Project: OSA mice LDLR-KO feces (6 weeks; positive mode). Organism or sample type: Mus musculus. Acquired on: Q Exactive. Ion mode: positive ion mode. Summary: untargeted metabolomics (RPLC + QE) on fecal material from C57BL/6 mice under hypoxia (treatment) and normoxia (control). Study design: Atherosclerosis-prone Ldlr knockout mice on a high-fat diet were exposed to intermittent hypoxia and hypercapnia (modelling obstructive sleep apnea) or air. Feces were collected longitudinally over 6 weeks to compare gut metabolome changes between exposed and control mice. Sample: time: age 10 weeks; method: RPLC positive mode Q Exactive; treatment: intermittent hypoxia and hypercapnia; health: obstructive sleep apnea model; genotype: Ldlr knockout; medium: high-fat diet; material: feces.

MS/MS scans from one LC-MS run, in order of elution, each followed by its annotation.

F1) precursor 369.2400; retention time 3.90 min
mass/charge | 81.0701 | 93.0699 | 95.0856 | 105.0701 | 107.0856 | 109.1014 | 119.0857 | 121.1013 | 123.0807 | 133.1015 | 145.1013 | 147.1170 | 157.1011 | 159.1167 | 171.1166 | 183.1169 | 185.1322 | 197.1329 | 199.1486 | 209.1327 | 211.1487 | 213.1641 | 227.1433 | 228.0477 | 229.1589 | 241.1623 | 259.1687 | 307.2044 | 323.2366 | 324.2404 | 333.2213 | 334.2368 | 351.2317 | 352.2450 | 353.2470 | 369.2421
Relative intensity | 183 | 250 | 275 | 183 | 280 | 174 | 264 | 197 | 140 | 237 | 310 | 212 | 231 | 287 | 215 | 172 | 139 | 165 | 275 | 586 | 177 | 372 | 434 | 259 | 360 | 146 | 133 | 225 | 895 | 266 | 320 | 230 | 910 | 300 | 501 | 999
label | C6H9+ | C7H9+ | C7H11+ | C8H9+ | C8H11+ | C8H13+ | C9H11+ | - | C8H11O+ | C10H13+ | C11H13+ | C11H15+ | C12H13+ | C12H15+ | C13H15+ | C14H15+ | C14H17+ | C15H17+ | C15H19+ | C16H17+ | C16H19+ | C16H21+ | C16H19O+ | - | C16H21O+ | - | C17H23O2+ | C22H27O+ (C2H6O2 lost) | C23H31O+ (CH2O2 lost) | - | C24H29O+ (2 H2O lost) | - | C24H31O2+ (H2O lost) | - | - | C24H33O3+ precursor
Composition C24H33O3+; not identified further. Class: Steroids and steroid derivatives.

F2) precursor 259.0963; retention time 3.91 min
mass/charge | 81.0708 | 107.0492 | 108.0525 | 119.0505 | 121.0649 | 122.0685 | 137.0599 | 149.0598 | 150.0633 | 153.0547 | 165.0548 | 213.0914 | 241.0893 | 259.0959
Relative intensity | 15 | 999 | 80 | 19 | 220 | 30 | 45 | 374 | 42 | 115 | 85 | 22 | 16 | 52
label | C6H9+ | C7H7O+ | - | C8H7O+ | C8H9O+ | - | C8H9O2+ | C9H9O2+ | - | C8H9O3+ | C9H9O3+ (C6H6O lost) | - | - | C15H15O4+ precursor
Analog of Dihydroresveratrol (Oc1ccc(CCc2cc(O)cc(O)c2)cc1); mass difference +27.9949, +CO. 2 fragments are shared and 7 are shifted. Likely C15H14O4, observed as [M+H]+. The formula is firmer than the structure.

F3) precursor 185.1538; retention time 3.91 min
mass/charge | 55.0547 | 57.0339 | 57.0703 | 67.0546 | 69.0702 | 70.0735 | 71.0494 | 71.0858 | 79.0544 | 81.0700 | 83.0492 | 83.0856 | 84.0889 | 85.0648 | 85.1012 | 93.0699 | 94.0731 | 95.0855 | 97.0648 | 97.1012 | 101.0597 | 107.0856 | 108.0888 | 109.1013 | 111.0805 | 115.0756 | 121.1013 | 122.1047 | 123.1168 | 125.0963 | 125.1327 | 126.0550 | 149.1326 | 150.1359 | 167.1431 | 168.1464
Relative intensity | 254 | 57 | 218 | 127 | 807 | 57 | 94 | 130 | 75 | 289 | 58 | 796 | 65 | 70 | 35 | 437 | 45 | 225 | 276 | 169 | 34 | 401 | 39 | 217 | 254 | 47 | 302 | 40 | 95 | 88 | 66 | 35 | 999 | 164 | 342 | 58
label | C4H7+ | C3H5O+ | C4H9+ | C5H7+ | C5H9+ | - | C4H7O+ | C5H11+ | C6H7+ | C6H9+ | C5H7O+ | C6H11+ | - | C5H9O+ | - | C7H9+ (C4H12O2 lost) | - | C7H11+ (C4H10O2 lost) | C6H9O+ (C5H12O lost) | C7H13+ (C4H8O2 lost) | - | C8H11+ (C3H10O2 lost) | - | C8H13+ (C3H8O2 lost) | C7H11O+ (C4H10O lost) | C6H11O2+ (C5H10 lost) | - | - | C9H15+ (C2H6O2 lost) | C8H13O+ (C3H8O lost) | C9H17+ (C2H4O2 lost) | - | C11H17+ (2 H2O lost) | - | C11H19O+ (H2O lost) | -
Composition C11H21O2+; not identified further.

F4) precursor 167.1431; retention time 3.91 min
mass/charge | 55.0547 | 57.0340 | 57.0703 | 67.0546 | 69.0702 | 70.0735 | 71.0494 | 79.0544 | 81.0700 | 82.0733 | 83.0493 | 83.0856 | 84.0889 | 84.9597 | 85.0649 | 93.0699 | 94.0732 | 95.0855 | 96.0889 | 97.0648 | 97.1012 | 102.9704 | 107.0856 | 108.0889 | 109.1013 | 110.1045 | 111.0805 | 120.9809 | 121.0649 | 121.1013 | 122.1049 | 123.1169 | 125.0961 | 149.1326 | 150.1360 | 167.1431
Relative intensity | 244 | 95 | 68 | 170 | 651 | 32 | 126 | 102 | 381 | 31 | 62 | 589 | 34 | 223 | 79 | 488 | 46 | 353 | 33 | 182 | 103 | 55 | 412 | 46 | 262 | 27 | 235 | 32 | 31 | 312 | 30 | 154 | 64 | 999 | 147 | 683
label | C4H7+ | C3H5O+ | C4H9+ | C5H7+ | C5H9+ (C6H10O lost) | - | C4H7O+ (C7H12 lost) | C6H7+ (C5H12O lost) | C6H9+ (C5H10O lost) | - | C5H7O+ (C6H12 lost) | C6H11+ (C5H8O lost) | - | - | C5H9O+ (C6H10 lost) | C7H9+ (C4H10O lost) | - | C7H11+ (C4H8O lost) | - | C6H9O+ (C5H10 lost) | C7H13+ (C4H6O lost) | - | C8H11+ (C3H8O lost) | - | C8H13+ (C3H6O lost) | - | C7H11O+ (C4H8 lost) | - | - | - | - | C9H15+ (C2H4O lost) | C8H13O+ (C3H6 lost) | C11H17+ (H2O lost) | - | C11H19O+ precursor
Composition C11H19O+; not identified further. May be an in-source fragment of F3.

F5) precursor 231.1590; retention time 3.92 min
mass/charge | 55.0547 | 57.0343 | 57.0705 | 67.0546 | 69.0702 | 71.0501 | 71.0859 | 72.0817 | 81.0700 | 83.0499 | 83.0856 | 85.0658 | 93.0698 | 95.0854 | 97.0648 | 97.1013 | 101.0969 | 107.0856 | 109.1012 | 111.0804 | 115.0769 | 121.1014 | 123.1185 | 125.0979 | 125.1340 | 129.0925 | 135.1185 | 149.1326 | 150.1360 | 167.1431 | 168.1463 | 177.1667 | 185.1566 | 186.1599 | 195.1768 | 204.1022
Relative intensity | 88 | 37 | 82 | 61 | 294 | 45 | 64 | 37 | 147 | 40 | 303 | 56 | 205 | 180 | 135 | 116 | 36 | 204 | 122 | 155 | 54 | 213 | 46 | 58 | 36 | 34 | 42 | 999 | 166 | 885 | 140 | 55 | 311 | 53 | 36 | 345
label | C4H7+ | - | C4H9+ | C5H7+ | C5H9+ | C4H7O+ | C5H11+ | - | C6H9+ | - | C6H11+ | C5H9O+ | C7H9+ | C7H11+ | C6H9O+ | C7H13+ | - | C8H11+ | C8H13+ | C7H11O+ | - | - | - | - | - | - | - | C11H17+ (CH6O4 lost) | - | C11H19O+ (CH2O2 + H2O lost) | - | - | - | - | - | -
Likely formula C12H22O4 ([M+H]+, ion C12H23O4+). Class: Fatty Acyls.
